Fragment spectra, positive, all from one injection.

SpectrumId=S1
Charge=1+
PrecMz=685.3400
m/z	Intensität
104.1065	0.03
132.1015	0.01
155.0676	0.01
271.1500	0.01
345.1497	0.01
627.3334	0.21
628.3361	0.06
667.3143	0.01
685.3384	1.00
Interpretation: Ion C32H54NaO14+, likely [M+Na]+ of C32H54O14; structure open. This ion alone may not settle the call. Eluted at 12.9 min.
Peak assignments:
  685.3384 C32H54NaO14+ (precursor)
  627.3334 C30H52NaO12+ loss of C2H2O2
  155.0676 C6H12NaO3+

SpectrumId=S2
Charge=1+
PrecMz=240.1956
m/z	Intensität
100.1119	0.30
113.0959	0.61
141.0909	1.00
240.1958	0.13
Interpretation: Ion C14H26NO2+, likely [M+H]+ of C14H25NO2; structure open. Eluted at 12.9 min.
Peak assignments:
  240.1958 C14H26NO2+ (precursor)
  141.0909 C8H13O2+ loss of C6H13N
  113.0959 C7H13O+ loss of C7H13NO
  100.1119 C6H14N+ loss of C8H12O2

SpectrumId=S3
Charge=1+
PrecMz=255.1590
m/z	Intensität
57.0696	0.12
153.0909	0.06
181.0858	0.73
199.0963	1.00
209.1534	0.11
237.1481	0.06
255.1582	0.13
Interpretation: Composition C14H23O4+; not identified further. Eluted at 12.9 min.
Peak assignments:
  255.1582 C14H23O4+ (precursor)
  237.1481 C14H21O3+ loss of H2O
  209.1534 C13H21O2+ loss of CH2O2
  199.0963 C10H15O4+ loss of C4H8
  181.0858 C10H13O3+ loss of C4H10O
  153.0909 C9H13O2+ loss of C5H10O2
  57.0696 C4H9+ loss of C10H14O4

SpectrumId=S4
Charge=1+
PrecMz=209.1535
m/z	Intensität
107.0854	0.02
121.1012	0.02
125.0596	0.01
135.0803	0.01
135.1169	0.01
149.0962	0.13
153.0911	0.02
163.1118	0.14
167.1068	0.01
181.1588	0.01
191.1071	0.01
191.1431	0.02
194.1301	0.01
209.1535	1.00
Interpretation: Ion C13H21O2+, likely [M+H]+ of C13H20O2; structure open. Eluted at 13.0 min.
Peak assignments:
  209.1535 C13H21O2+ (precursor)
  191.1431 C13H19O+ loss of H2O
  181.1588 C12H21O+ loss of CO
  167.1068 C10H15O2+ loss of C3H6
  163.1118 C11H15O+ loss of C2H6O
  153.0911 C9H13O2+ loss of C4H8
  149.0962 C10H13O+ loss of C3H8O
  135.1169 C10H15+ loss of C3H6O2
  135.0803 C9H11O+ loss of C4H10O
  125.0596 C7H9O2+ loss of C6H12
  121.1012 C9H13+ loss of C4H8O2
  107.0854 C8H11+ loss of C5H10O2

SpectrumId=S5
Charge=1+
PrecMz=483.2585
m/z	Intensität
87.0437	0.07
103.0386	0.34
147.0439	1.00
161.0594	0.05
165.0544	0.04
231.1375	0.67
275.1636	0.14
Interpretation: Composition C25H39O9+; not identified further. Eluted at 13.1 min.
Peak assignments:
  275.1636 C17H23O3+
  231.1375 C15H19O2+
  165.0544 C9H9O3+
  161.0594 C10H9O2+
  147.0439 C9H7O2+
  103.0386 C4H7O3+
  87.0437 C4H7O2+

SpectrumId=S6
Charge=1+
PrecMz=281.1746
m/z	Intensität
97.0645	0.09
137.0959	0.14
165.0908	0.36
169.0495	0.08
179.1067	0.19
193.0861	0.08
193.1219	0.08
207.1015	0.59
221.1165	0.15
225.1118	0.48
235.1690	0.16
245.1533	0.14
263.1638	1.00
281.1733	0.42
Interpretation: Ion C16H25O4+, likely [M+H]+ of C16H24O4; structure open. Eluted at 13.2 min.
Peak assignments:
  281.1733 C16H25O4+ (precursor)
  263.1638 C16H23O3+ loss of H2O
  245.1533 C16H21O2+ loss of 2 H2O
  235.1690 C15H23O2+ loss of CH2O2
  225.1118 C12H17O4+ loss of C4H8
  221.1165 C13H17O3+ loss of C3H8O
  207.1015 C12H15O3+ loss of C4H10O
  193.1219 C12H17O2+ loss of C4H8O2
  193.0861 C11H13O3+ loss of C5H12O
  179.1067 C11H15O2+ loss of C5H10O2
  169.0495 C8H9O4+ loss of C8H16
  165.0908 C10H13O2+ loss of C6H12O2
  137.0959 C9H13O+ loss of C7H12O3
  97.0645 C6H9O+ loss of C10H16O3

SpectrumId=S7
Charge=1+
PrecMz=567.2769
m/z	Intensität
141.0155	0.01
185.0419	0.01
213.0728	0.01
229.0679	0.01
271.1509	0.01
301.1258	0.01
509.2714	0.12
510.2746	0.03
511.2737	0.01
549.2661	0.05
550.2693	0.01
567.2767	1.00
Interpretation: Ion C27H44NaO11+, likely [M+Na]+ of C27H44O11; structure open. Likely class: Steroids and steroid derivatives. Eluted at 13.2 min.
Candidates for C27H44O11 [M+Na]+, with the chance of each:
  CC12CCC(C3(O)OC(C(=O)O)C(O)C(O)C3O)CC1CCC1C2C(O)CC2(C)C1CCC2(O)C(O)CO: 10%
  other: 90%
Peak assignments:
  567.2767 C27H44NaO11+ (precursor)
  549.2661 C27H42NaO10+ loss of H2O
  509.2714 C25H42NaO9+ loss of C2H2O2
  301.1258 C12H22NaO7+
  271.1509 C12H24NaO5+
  229.0679 C8H14NaO6+
  213.0728 C8H14NaO5+
  185.0419 C6H10NaO5+
  141.0155 C4H6NaO4+

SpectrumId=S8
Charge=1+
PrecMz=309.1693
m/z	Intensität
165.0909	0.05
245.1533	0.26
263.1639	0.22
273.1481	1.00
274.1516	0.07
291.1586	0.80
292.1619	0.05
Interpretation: Ion C17H25O5+, likely [M+H]+ of C17H24O5; structure open. Eluted at 13.2 min.
Peak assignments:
  291.1586 C17H23O4+ loss of H2O
  273.1481 C17H21O3+ loss of 2 H2O
  263.1639 C16H23O3+ loss of CH2O2
  245.1533 C16H21O2+ loss of CH2O2 + H2O
  165.0909 C10H13O2+ loss of C7H12O3

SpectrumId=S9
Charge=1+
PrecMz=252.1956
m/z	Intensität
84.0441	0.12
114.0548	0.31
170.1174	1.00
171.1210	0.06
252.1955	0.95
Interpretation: Composition C15H26NO2+; not identified further. Eluted at 13.4 min.
Peak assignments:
  252.1955 C15H26NO2+ (precursor)
  170.1174 C9H16NO2+ loss of C6H10
  114.0548 C5H8NO2+ loss of C10H18
  84.0441 C4H6NO+ loss of C11H20O

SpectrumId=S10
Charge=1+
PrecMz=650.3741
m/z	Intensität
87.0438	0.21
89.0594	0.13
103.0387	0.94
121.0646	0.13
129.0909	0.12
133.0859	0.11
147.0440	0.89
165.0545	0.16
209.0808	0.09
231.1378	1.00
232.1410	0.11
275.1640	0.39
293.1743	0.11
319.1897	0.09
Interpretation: Ion C31H56NO13+, likely [M+NH4]+ of C31H52O13; structure open. Eluted at 13.5 min.
Peak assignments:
  319.1897 C19H27O4+
  293.1743 C17H25O4+
  275.1640 C17H23O3+
  231.1378 C15H19O2+
  209.0808 C11H13O4+
  165.0545 C9H9O3+
  147.0440 C9H7O2+
  133.0859 C6H13O3+
  129.0909 C7H13O2+
  121.0646 C8H9O+
  103.0387 C4H7O3+
  89.0594 C4H9O2+
  87.0438 C4H7O2+

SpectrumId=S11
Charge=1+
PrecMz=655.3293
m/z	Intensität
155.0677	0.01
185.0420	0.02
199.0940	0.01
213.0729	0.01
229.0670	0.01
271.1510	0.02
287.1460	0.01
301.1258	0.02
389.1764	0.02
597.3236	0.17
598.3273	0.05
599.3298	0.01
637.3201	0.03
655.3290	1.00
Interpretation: Ion C31H52NaO13+, likely [M+Na]+ of C31H52O13; structure open. Eluted at 13.5 min.
Peak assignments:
  655.3290 C31H52NaO13+ (precursor)
  637.3201 C31H50NaO12+ loss of H2O
  597.3236 C29H50NaO11+ loss of C2H2O2
  389.1764 C16H30NaO9+
  301.1258 C12H22NaO7+
  287.1460 C12H24NaO6+
  271.1510 C12H24NaO5+
  229.0670 C8H14NaO6+
  213.0729 C8H14NaO5+
  199.0940 C8H16NaO4+
  185.0420 C6H10NaO5+
  155.0677 C6H12NaO3+

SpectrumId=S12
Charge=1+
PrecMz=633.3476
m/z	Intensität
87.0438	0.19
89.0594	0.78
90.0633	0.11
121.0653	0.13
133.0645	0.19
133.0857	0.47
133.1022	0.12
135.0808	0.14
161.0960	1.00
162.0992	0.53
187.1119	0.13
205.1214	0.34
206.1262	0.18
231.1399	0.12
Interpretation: Ion C31H53O13+, likely [M+H]+ of C31H52O13; structure open. This ion alone may not settle the call. Eluted at 13.5 min.
Peak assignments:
  205.1214 C13H17O2+
  187.1119 C13H15O+
  161.0960 C11H13O+
  135.0808 C9H11O+
  133.0857 C6H13O3+
  133.0645 C9H9O+
  121.0653 C8H9O+
  89.0594 C4H9O2+
  87.0438 C4H7O2+

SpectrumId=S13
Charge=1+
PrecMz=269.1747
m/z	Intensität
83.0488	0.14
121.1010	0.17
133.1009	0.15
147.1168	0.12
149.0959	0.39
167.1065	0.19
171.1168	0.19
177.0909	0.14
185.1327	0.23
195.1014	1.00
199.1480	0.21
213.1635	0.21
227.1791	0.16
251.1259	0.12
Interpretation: Composition C15H25O4+; not identified further. Eluted at 13.5 min.
Peak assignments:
  195.1014 C11H15O3+ loss of C4H10O
  185.1327 C14H17+ loss of CH8O4
  171.1168 C13H15+ loss of C2H10O4
  167.1065 C10H15O2+ loss of C5H10O2
  149.0959 C10H13O+ loss of C5H12O3
  147.1168 C11H15+ loss of C4H10O4
  133.1009 C10H13+ loss of C5H12O4
  121.1010 C9H13+ loss of C6H12O4
  83.0488 C5H7O+ loss of C10H18O3

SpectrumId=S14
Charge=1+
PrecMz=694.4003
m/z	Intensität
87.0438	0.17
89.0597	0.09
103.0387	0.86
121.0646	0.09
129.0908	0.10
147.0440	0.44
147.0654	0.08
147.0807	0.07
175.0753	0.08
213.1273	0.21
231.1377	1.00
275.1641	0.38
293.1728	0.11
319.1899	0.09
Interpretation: Ion C33H60NO14+, likely [M+NH4]+ of C33H56O14; structure open. Eluted at 13.6 min.
Peak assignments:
  319.1899 C19H27O4+
  275.1641 C17H23O3+
  231.1377 C15H19O2+
  213.1273 C15H17O+
  175.0753 C11H11O2+
  147.0807 C10H11O+
  147.0654 C6H11O4+
  147.0440 C9H7O2+
  129.0908 C7H13O2+
  121.0646 C8H9O+
  103.0387 C4H7O3+
  89.0597 C4H9O2+
  87.0438 C4H7O2+

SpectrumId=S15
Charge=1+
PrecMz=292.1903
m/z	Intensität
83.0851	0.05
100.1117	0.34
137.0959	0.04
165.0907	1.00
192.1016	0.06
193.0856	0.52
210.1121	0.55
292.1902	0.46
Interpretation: Ion C17H26NO3+, likely [M+H]+ of C17H25NO3; structure open. Eluted at 13.6 min.
Candidates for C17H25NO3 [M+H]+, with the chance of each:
  CC12CCC(C(=O)NC3CCCCC3)(C(=O)C1=O)C2(C)C: 11%
  CC1=C(C(=O)NC2CCCCC2)C2(CCCCC2)OC1=O: 6%
  other: 83%
Peak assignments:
  292.1902 C17H26NO3+ (precursor)
  210.1121 C11H16NO3+ loss of C6H10
  193.0856 C11H13O3+ loss of C6H13N
  192.1016 C11H14NO2+ loss of C6H12O
  165.0907 C10H13O2+ loss of C7H13NO
  137.0959 C9H13O+ loss of C8H13NO2
  100.1117 C6H14N+ loss of C11H12O3
  83.0851 C6H11+

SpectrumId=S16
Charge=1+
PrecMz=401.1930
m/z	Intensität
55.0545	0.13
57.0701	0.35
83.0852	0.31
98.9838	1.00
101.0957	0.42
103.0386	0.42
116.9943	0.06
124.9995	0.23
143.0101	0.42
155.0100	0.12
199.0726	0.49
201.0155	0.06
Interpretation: Ion C16H34O9P+, likely [M+H]+ of C16H33O9P; structure open. Likely class: Organic phosphoric acids and derivatives. Eluted at 13.7 min.
Candidates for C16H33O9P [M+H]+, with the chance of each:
  CCCCOCCOP(=O)(OCCOCCCC)OCCOCC(=O)O (in silico): 19%
  other: 81%
Peak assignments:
  201.0155 C4H10O7P+
  199.0726 C6H16O5P+
  155.0100 C3H8O5P+
  143.0101 C2H8O5P+
  124.9995 C2H6O4P+
  103.0386 C4H7O3+
  101.0957 C6H13O+
  98.9838 H4O4P+
  83.0852 C6H11+
  57.0701 C4H9+
  55.0545 C4H7+

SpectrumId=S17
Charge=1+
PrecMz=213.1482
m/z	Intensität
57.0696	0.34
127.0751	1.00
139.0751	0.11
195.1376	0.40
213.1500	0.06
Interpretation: Composition C12H21O3+; not identified further. Eluted at 13.7 min.
Peak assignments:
  213.1500 C12H21O3+ (precursor)
  195.1376 C12H19O2+ loss of H2O
  139.0751 C8H11O2+ loss of C4H10O
  127.0751 C7H11O2+ loss of C5H10O
  57.0696 C4H9+ loss of C8H12O3

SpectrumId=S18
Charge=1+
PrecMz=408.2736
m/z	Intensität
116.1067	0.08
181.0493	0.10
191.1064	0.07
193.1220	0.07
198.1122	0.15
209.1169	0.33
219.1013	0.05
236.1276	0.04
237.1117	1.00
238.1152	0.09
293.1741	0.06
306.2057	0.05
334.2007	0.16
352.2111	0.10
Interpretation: Composition C23H38NO5+; not identified further. Eluted at 13.8 min.
Peak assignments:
  352.2111 C19H30NO5+ loss of C4H8
  334.2007 C19H28NO4+ loss of C4H10O
  306.2057 C18H28NO3+ loss of C5H10O2
  293.1741 C17H25O4+ loss of C6H13NO
  237.1117 C13H17O4+ loss of C10H21NO
  236.1276 C13H18NO3+ loss of C10H20O2
  219.1013 C13H15O3+ loss of C10H23NO2
  209.1169 C12H17O3+ loss of C11H21NO2
  198.1122 C10H16NO3+
  193.1220 C12H17O2+
  191.1064 C12H15O2+
  181.0493 C9H9O4+
  116.1067 C6H14NO+

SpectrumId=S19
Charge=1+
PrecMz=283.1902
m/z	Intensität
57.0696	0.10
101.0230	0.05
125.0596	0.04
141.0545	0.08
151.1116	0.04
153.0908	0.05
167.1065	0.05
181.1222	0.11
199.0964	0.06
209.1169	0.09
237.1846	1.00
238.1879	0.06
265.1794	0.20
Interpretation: Ion C16H27O4+, likely [M+H]+ of C16H26O4; structure open. Eluted at 13.9 min.
Peak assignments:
  265.1794 C16H25O3+ loss of H2O
  237.1846 C15H25O2+ loss of CH2O2
  209.1169 C12H17O3+ loss of C4H10O
  199.0964 C10H15O4+ loss of C6H12
  181.1222 C11H17O2+ loss of C5H10O2
  167.1065 C10H15O2+ loss of C6H12O2
  153.0908 C9H13O2+ loss of C7H14O2
  151.1116 C10H15O+ loss of C6H12O3
  141.0545 C7H9O3+ loss of C9H18O
  125.0596 C7H9O2+ loss of C9H18O2
  101.0230 C4H5O3+ loss of C12H22O
  57.0696 C4H9+

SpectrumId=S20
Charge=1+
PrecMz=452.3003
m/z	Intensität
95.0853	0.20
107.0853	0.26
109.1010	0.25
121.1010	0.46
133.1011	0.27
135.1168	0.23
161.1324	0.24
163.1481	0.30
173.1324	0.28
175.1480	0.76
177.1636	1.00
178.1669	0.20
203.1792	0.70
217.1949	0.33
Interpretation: Composition C25H42NO6+; not identified further. Eluted at 13.9 min.
Peak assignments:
  217.1949 C16H25+
  203.1792 C15H23+
  177.1636 C13H21+
  175.1480 C13H19+
  173.1324 C13H17+
  163.1481 C12H19+
  161.1324 C12H17+
  135.1168 C10H15+
  133.1011 C10H13+
  121.1010 C9H13+
  109.1010 C8H13+
  107.0853 C8H11+
  95.0853 C7H11+

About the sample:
Sample origin: Ostreopsis
Mass spectrometer: LTQ Orbitrap Elite
Extract: PPL solid phase extraction at pH 8
Material: culture supernatant
Data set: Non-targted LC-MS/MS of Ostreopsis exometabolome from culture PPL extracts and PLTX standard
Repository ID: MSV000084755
